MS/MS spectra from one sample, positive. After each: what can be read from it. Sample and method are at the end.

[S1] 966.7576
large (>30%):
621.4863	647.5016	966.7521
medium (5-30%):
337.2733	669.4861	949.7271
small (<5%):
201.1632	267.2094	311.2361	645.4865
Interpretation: Level 3: TG 60:13 | C63H96O6 | [M+NH4]+. Only the total of carbons and double bonds is known. Elutes at 9.7 min.
Annotated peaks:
201.1632 = C15H21+
267.2094 = C20H27+
311.2361 = C22H31O+
337.2733 = C21H37O3+
621.4863 = C41H65O4+
645.4865 = C43H65O4+
647.5016 = C43H67O4+
669.4861 = C45H65O4+
949.7271 = C63H97O6+ loss of NH3
966.7521 = C63H100NO6+ precursor

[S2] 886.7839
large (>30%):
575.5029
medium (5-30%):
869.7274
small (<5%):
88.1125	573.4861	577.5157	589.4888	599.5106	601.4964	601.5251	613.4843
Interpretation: triacylglycerol; TG 53:4; C56H100O6; [M+NH4]+. Elutes at 9.7 min.
Annotated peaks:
575.5029 = C37H67O4+

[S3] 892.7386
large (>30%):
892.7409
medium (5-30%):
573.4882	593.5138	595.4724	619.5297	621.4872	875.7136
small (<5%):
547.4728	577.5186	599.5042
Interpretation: [M+NH4]+ of TG 54:8, C57H94O6 (rule-based lipid annotation). Elutes at 9.7 min.
Annotated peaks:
547.4728 = C35H63O4+
573.4882 = C37H65O4+
577.5186 = C37H69O4+
593.5138 = C37H69O5+
595.4724 = C39H63O4+
599.5042 = C39H67O4+
619.5297 = C39H71O5+
621.4872 = C41H65O4+
875.7136 = C57H95O6+ loss of NH3
892.7409 = C57H98NO6+ precursor

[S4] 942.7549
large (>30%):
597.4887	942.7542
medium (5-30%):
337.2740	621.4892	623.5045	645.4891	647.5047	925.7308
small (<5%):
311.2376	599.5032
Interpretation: triacylglycerol; TG 58:11; C61H96O6; [M+NH4]+. Elutes at 9.7 min.
Annotated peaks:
311.2376 = C22H31O+
337.2740 = C21H37O3+
597.4887 = C39H65O4+
599.5032 = C39H67O4+
621.4892 = C41H65O4+
623.5045 = C41H67O4+
645.4891 = C43H65O4+
647.5047 = C43H67O4+
925.7308 = C61H97O6+ loss of NH3
942.7542 = C61H100NO6+ precursor

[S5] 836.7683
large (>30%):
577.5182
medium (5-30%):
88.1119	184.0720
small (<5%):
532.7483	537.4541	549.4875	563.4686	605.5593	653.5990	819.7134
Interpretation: Likely formula C52H98O6 ([M+NH4]+, ion C52H102NO6+). Class: Glycerolipids. (p = 0.90). Elutes at 9.7 min.
Annotated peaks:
549.4875 = C35H65O4+
577.5182 = C37H69O4+

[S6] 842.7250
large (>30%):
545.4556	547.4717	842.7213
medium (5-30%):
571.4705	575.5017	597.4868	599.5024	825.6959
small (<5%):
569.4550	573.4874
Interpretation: Lipid: TG 50:5 (C53H92O6, [M+NH4]+). Elutes at 9.7 min.
Annotated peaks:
545.4556 = C35H61O4+
547.4717 = C35H63O4+
569.4550 = C37H61O4+
571.4705 = C37H63O4+
573.4874 = C37H65O4+
575.5017 = C37H67O4+
597.4868 = C39H65O4+
599.5024 = C39H67O4+
825.6959 = C53H93O6+ loss of NH3
842.7213 = C53H96NO6+ precursor

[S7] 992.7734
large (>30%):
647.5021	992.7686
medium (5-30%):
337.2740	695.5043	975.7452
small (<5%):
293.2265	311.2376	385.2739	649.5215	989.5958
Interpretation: Lipid: TG 62:14 (C65H98O6, [M+NH4]+). Only the total of carbons and double bonds is known. Elutes at 9.8 min.
Annotated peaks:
293.2265 = C22H29+
311.2376 = C22H31O+
337.2740 = C21H37O3+
647.5021 = C43H67O4+
649.5215 = C43H69O4+
695.5043 = C47H67O4+
975.7452 = C65H99O6+ loss of NH3
992.7686 = C65H102NO6+ precursor

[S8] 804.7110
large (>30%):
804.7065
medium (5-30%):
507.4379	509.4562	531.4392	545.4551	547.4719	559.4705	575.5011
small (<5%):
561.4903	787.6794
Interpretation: Level 3: TG 47:3 | C50H90O6 | [M+NH4]+. Elutes at 9.8 min.
Annotated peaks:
507.4379 = C32H59O4+
509.4562 = C32H61O4+
531.4392 = C34H59O4+
545.4551 = C35H61O4+
547.4719 = C35H63O4+
559.4705 = C36H63O4+
561.4903 = C36H65O4+
575.5011 = C37H67O4+
787.6794 = C50H91O6+ loss of NH3
804.7065 = C50H94NO6+ precursor

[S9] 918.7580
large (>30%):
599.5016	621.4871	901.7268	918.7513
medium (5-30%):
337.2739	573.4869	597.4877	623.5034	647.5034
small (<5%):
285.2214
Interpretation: triacylglycerol; TG 56:9; C59H96O6; [M+NH4]+. Elutes at 9.8 min.
Annotated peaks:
285.2214 = C20H29O+
337.2739 = C21H37O3+
573.4869 = C37H65O4+
597.4877 = C39H65O4+
599.5016 = C39H67O4+
621.4871 = C41H65O4+
623.5034 = C41H67O4+
647.5034 = C43H67O4+
901.7268 = C59H97O6+ loss of NH3
918.7513 = C59H100NO6+ precursor

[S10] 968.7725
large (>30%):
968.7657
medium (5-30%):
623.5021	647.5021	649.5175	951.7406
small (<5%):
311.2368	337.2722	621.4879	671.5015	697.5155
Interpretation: triacylglycerol; TG 60:12; C63H98O6; [M+NH4]+. Only the total of carbons and double bonds is known. Elutes at 9.8 min.
Annotated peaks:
311.2368 = C22H31O+
337.2722 = C21H37O3+
621.4879 = C41H65O4+
623.5021 = C41H67O4+
647.5021 = C43H67O4+
649.5175 = C43H69O4+
671.5015 = C45H67O4+
697.5155 = C47H69O4+
951.7406 = C63H99O6+ loss of NH3
968.7657 = C63H102NO6+ precursor

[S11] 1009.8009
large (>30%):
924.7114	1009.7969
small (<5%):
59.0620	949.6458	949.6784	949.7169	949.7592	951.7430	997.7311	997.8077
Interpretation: The ion is C65H105N2O6+. Another ion of the same compound would help confirm this. (p = 0.95). Elutes at 9.8 min.
Annotated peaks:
924.7114 = C60H94NO6+ loss of C5H11N
1009.7969 = C65H105N2O6+ precursor

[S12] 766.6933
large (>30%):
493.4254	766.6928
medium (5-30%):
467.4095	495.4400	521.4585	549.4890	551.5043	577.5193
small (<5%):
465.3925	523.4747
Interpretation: Level 3: TG 44:1 | C47H88O6 | [M+NH4]+. Elutes at 9.8 min.
Annotated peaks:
465.3925 = C29H53O4+
467.4095 = C29H55O4+
493.4254 = C31H57O4+
495.4400 = C31H59O4+
521.4585 = C33H61O4+
523.4747 = C33H63O4+
549.4890 = C35H65O4+
551.5043 = C35H67O4+
577.5193 = C37H69O4+
766.6928 = C47H92NO6+ precursor

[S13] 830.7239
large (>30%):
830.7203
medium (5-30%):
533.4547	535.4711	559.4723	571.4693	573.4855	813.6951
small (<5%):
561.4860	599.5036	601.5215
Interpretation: Level 3: TG 49:4 | C52H92O6 | [M+NH4]+. Elutes at 9.8 min.
Annotated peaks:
533.4547 = C34H61O4+
535.4711 = C34H63O4+
559.4723 = C36H63O4+
561.4860 = C36H65O4+
571.4693 = C37H63O4+
573.4855 = C37H65O4+
599.5036 = C39H67O4+
601.5215 = C39H69O4+
813.6951 = C52H93O6+ loss of NH3
830.7203 = C52H96NO6+ precursor

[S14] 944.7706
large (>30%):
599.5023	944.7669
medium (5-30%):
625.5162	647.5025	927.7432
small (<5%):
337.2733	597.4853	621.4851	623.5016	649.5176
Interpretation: Lipid: TG 58:10 (C61H98O6, [M+NH4]+). Only the total of carbons and double bonds is known. Elutes at 9.8 min.
Annotated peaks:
337.2733 = C21H37O3+
597.4853 = C39H65O4+
599.5023 = C39H67O4+
621.4851 = C41H65O4+
623.5016 = C41H67O4+
625.5162 = C41H69O4+
647.5025 = C43H67O4+
649.5176 = C43H69O4+
927.7432 = C61H99O6+ loss of NH3
944.7669 = C61H102NO6+ precursor

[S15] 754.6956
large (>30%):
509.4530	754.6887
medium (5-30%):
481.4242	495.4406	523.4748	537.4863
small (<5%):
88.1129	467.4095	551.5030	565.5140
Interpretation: Lipid: TG 43:0 (C46H88O6, [M+NH4]+). Elutes at 9.9 min.
Annotated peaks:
88.1129 = C5H14N+
467.4095 = C29H55O4+
481.4242 = C30H57O4+
495.4406 = C31H59O4+
509.4530 = C32H61O4+
523.4748 = C33H63O4+
537.4863 = C34H65O4+
551.5030 = C35H67O4+
754.6887 = C46H92NO6+ precursor

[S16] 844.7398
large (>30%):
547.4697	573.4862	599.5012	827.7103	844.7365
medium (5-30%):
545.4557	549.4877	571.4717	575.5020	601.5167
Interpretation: Level 3: TG 50:4 | C53H94O6 | [M+NH4]+. Elutes at 9.9 min.
Annotated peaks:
545.4557 = C35H61O4+
547.4697 = C35H63O4+
549.4877 = C35H65O4+
571.4717 = C37H63O4+
573.4862 = C37H65O4+
575.5020 = C37H67O4+
599.5012 = C39H67O4+
601.5167 = C39H69O4+
827.7103 = C53H95O6+ loss of NH3
844.7365 = C53H98NO6+ precursor

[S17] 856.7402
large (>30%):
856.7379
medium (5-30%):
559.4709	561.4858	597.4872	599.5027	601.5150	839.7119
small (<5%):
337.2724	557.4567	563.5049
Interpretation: triacylglycerol; TG 51:5; C54H94O6; [M+NH4]+. Elutes at 9.9 min.
Annotated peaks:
337.2724 = C21H37O3+
557.4567 = C36H61O4+
559.4709 = C36H63O4+
561.4858 = C36H65O4+
563.5049 = C36H67O4+
597.4872 = C39H65O4+
599.5027 = C39H67O4+
601.5150 = C39H69O4+
839.7119 = C54H95O6+ loss of NH3
856.7379 = C54H98NO6+ precursor

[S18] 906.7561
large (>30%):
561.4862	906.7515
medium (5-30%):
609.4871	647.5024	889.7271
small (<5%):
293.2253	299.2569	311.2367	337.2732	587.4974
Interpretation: [M+NH4]+ of TG 55:8, C58H96O6 (rule-based lipid annotation). Elutes at 9.9 min.
Annotated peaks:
311.2367 = C22H31O+
561.4862 = C36H65O4+
609.4871 = C40H65O4+
647.5024 = C43H67O4+
889.7271 = C58H97O6+ loss of NH3
906.7515 = C58H100NO6+ precursor

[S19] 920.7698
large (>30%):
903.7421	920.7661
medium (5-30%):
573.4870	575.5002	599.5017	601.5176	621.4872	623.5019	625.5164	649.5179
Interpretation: Level 3: TG 56:8 | C59H98O6 | [M+NH4]+. Elutes at 9.9 min.
Annotated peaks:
573.4870 = C37H65O4+
575.5002 = C37H67O4+
599.5017 = C39H67O4+
601.5176 = C39H69O4+
621.4872 = C41H65O4+
623.5019 = C41H67O4+
625.5164 = C41H69O4+
649.5179 = C43H69O4+
903.7421 = C59H99O6+ loss of NH3
920.7661 = C59H102NO6+ precursor

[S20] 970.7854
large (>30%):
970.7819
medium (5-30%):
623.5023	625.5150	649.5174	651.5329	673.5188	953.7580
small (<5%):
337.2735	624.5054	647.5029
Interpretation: Level 3: TG 60:11 | C63H100O6 | [M+NH4]+. Elutes at 9.9 min.
Annotated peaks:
337.2735 = C21H37O3+
623.5023 = C41H67O4+
625.5150 = C41H69O4+
647.5029 = C43H67O4+
649.5174 = C43H69O4+
651.5329 = C43H71O4+
673.5188 = C45H69O4+
953.7580 = C63H101O6+ loss of NH3
970.7819 = C63H104NO6+ precursor

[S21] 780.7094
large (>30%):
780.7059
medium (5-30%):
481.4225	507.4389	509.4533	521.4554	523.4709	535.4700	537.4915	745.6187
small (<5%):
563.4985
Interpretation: [M+NH4]+ of TG 45:1, C48H90O6 (rule-based lipid annotation). Elutes at 9.9 min.
Annotated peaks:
481.4225 = C30H57O4+
507.4389 = C32H59O4+
509.4533 = C32H61O4+
521.4554 = C33H61O4+
523.4709 = C33H63O4+
535.4700 = C34H63O4+
537.4915 = C34H65O4+
780.7059 = C48H94NO6+ precursor

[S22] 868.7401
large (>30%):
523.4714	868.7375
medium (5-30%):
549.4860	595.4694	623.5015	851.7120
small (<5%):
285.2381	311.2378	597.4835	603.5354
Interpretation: [M+NH4]+ of TG 52:6, C55H94O6 (rule-based lipid annotation). Elutes at 10.0 min.
Annotated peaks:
311.2378 = C22H31O+
523.4714 = C33H63O4+
549.4860 = C35H65O4+
595.4694 = C39H63O4+
603.5354 = C39H71O4+
623.5015 = C41H67O4+
851.7120 = C55H95O6+ loss of NH3
868.7375 = C55H98NO6+ precursor

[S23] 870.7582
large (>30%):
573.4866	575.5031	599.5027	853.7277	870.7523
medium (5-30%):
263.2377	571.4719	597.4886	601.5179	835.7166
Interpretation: Lipid: TG 52:5 (C55H96O6, [M+NH4]+). Elutes at 10.0 min.
Annotated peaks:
263.2377 = C18H31O+
571.4719 = C37H63O4+
573.4866 = C37H65O4+
575.5031 = C37H67O4+
597.4886 = C39H65O4+
599.5027 = C39H67O4+
601.5179 = C39H69O4+
835.7166 = C55H95O5+ loss of H2O + NH3
853.7277 = C55H97O6+ loss of NH3
870.7523 = C55H100NO6+ precursor

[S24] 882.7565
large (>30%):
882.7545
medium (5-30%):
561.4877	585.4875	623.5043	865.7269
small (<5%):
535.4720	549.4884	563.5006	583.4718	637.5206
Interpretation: Level 3: TG 53:6 | C56H96O6 | [M+NH4]+. Elutes at 10.0 min.
Annotated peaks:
535.4720 = C34H63O4+
549.4884 = C35H65O4+
561.4877 = C36H65O4+
563.5006 = C36H67O4+
583.4718 = C38H63O4+
585.4875 = C38H65O4+
623.5043 = C41H67O4+
637.5206 = C42H69O4+
865.7269 = C56H97O6+ loss of NH3
882.7545 = C56H100NO6+ precursor

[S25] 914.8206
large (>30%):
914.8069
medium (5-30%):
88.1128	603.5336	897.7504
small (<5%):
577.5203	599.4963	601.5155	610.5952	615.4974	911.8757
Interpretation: The ion is C58H108NO6+. Class: Glycerolipids. (p = 0.99). Elutes at 10.0 min.
Annotated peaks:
577.5203 = C37H69O4+
601.5155 = C39H69O4+
603.5336 = C39H71O4+
615.4974 = C39H67O5+

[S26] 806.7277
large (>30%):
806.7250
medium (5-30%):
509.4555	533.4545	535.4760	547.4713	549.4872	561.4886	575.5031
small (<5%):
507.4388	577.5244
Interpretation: Level 3: TG 47:2 | C50H92O6 | [M+NH4]+. Elutes at 10.0 min.
Annotated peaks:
507.4388 = C32H59O4+
509.4555 = C32H61O4+
533.4545 = C34H61O4+
535.4760 = C34H63O4+
547.4713 = C35H63O4+
549.4872 = C35H65O4+
561.4886 = C36H65O4+
575.5031 = C37H67O4+
806.7250 = C50H96NO6+ precursor

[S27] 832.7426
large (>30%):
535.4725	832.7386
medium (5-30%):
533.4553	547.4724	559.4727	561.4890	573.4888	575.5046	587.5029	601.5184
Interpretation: Lipid: TG 49:3 (C52H94O6, [M+NH4]+). Elutes at 10.0 min.
Annotated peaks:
533.4553 = C34H61O4+
535.4725 = C34H63O4+
547.4724 = C35H63O4+
559.4727 = C36H63O4+
561.4890 = C36H65O4+
573.4888 = C37H65O4+
575.5046 = C37H67O4+
587.5029 = C38H67O4+
601.5184 = C39H69O4+
832.7386 = C52H98NO6+ precursor

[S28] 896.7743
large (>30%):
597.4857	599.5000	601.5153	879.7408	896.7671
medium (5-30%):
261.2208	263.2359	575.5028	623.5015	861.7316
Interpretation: [M+NH4]+ of TG 54:6, C57H98O6 (rule-based lipid annotation). Elutes at 10.0 min.
Annotated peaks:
261.2208 = C18H29O+
263.2359 = C18H31O+
575.5028 = C37H67O4+
597.4857 = C39H65O4+
599.5000 = C39H67O4+
601.5153 = C39H69O4+
623.5015 = C41H67O4+
861.7316 = C57H97O5+ loss of H2O + NH3
879.7408 = C57H99O6+ loss of NH3
896.7671 = C57H102NO6+ precursor

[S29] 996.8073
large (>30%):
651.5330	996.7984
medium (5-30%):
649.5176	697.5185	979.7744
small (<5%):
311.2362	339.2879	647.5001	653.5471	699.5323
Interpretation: Lipid: TG 62:12 (C65H102O6, [M+NH4]+). Elutes at 10.1 min.
Annotated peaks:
311.2362 = C22H31O+
339.2879 = C21H39O3+
647.5001 = C43H67O4+
649.5176 = C43H69O4+
651.5330 = C43H71O4+
697.5185 = C47H69O4+
979.7744 = C65H103O6+ loss of NH3
996.7984 = C65H106NO6+ precursor

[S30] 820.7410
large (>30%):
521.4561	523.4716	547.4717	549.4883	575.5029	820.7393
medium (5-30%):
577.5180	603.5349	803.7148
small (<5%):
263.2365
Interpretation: [M+NH4]+ of TG 48:2, C51H94O6 (rule-based lipid annotation). Elutes at 10.1 min.
Annotated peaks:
263.2365 = C18H31O+
521.4561 = C33H61O4+
523.4716 = C33H63O4+
547.4717 = C35H63O4+
549.4883 = C35H65O4+
575.5029 = C37H67O4+
577.5180 = C37H69O4+
603.5349 = C39H71O4+
803.7148 = C51H95O6+ loss of NH3
820.7393 = C51H98NO6+ precursor

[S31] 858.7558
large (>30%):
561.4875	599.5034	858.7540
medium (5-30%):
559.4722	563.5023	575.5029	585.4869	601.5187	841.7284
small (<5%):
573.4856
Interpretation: Level 3: TG 51:4 | C54H96O6 | [M+NH4]+. Sum composition; the individual chains are not resolved. Elutes at 10.1 min.
Annotated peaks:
559.4722 = C36H63O4+
561.4875 = C36H65O4+
563.5023 = C36H67O4+
573.4856 = C37H65O4+
575.5029 = C37H67O4+
585.4869 = C38H65O4+
599.5034 = C39H67O4+
601.5187 = C39H69O4+
841.7284 = C54H97O6+ loss of NH3
858.7540 = C54H100NO6+ precursor

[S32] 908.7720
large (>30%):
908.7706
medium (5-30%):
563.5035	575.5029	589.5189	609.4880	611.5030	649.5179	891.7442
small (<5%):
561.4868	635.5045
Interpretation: Lipid: TG 55:7 (C58H98O6, [M+NH4]+). Sum composition; the individual chains are not resolved. Elutes at 10.1 min.
Annotated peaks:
561.4868 = C36H65O4+
563.5035 = C36H67O4+
575.5029 = C37H67O4+
589.5189 = C38H69O4+
609.4880 = C40H65O4+
611.5030 = C40H67O4+
635.5045 = C42H67O4+
649.5179 = C43H69O4+
891.7442 = C58H99O6+ loss of NH3
908.7706 = C58H102NO6+ precursor

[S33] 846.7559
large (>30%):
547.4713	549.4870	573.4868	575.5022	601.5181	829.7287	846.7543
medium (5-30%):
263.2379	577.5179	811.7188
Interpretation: [M+NH4]+ of TG 50:3, C53H96O6 (rule-based lipid annotation). Elutes at 10.1 min.
Annotated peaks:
263.2379 = C18H31O+
547.4713 = C35H63O4+
549.4870 = C35H65O4+
573.4868 = C37H65O4+
575.5022 = C37H67O4+
577.5179 = C37H69O4+
601.5181 = C39H69O4+
811.7188 = C53H95O5+ loss of H2O + NH3
829.7287 = C53H97O6+ loss of NH3
846.7543 = C53H100NO6+ precursor

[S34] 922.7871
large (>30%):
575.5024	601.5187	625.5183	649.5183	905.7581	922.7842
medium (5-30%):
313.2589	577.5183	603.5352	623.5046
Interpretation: Lipid: TG 56:7 (C59H100O6, [M+NH4]+). Elutes at 10.1 min.
Annotated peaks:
575.5024 = C37H67O4+
577.5183 = C37H69O4+
601.5187 = C39H69O4+
603.5352 = C39H71O4+
623.5046 = C41H67O4+
625.5183 = C41H69O4+
649.5183 = C43H69O4+
905.7581 = C59H101O6+ loss of NH3
922.7842 = C59H104NO6+ precursor

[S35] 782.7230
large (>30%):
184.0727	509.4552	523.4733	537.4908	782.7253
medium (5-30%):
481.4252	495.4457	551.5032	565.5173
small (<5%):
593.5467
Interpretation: Lipid: TG 45:0 (C48H92O6, [M+NH4]+). Only the total of carbons and double bonds is known. Elutes at 10.2 min.
Annotated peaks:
481.4252 = C30H57O4+
509.4552 = C32H61O4+
523.4733 = C33H63O4+
537.4908 = C34H65O4+
551.5032 = C35H67O4+
565.5173 = C36H69O4+
593.5467 = C38H73O4+
782.7253 = C48H96NO6+ precursor

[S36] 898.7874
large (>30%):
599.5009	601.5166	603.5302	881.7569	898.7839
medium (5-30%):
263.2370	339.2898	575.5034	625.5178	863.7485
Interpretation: Lipid: TG 54:5 (C57H100O6, [M+NH4]+). Only the total of carbons and double bonds is known. Elutes at 10.2 min.
Annotated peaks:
263.2370 = C18H31O+
339.2898 = C21H39O3+
575.5034 = C37H67O4+
599.5009 = C39H67O4+
601.5166 = C39H69O4+
625.5178 = C41H69O4+
863.7485 = C57H99O5+ loss of H2O + NH3
881.7569 = C57H101O6+ loss of NH3
898.7839 = C57H104NO6+ precursor

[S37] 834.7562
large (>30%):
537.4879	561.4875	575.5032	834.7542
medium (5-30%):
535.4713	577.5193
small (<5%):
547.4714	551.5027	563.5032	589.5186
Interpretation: Level 3: TG 49:2 | C52H96O6 | [M+NH4]+. Elutes at 10.2 min.
Annotated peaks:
535.4713 = C34H63O4+
537.4879 = C34H65O4+
547.4714 = C35H63O4+
551.5027 = C35H67O4+
561.4875 = C36H65O4+
563.5032 = C36H67O4+
575.5032 = C37H67O4+
577.5193 = C37H69O4+
589.5186 = C38H69O4+
834.7542 = C52H100NO6+ precursor

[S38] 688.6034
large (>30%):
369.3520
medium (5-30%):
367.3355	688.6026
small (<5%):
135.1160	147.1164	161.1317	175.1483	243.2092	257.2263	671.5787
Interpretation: Level 3: CE 20:5 | C47H74O2 | [M+NH4]+. Elutes at 10.3 min.
Annotated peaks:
367.3355 = C27H43+
369.3520 = C27H45+
688.6026 = C47H78NO2+ precursor

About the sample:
Organism: Rattus norvegicus
Sample: sex: Male; treatment: untrained control; material: plasma; method: RP LC-QTOF; strain: low capacity runner (LCR); time: 14 week of age
Dataset: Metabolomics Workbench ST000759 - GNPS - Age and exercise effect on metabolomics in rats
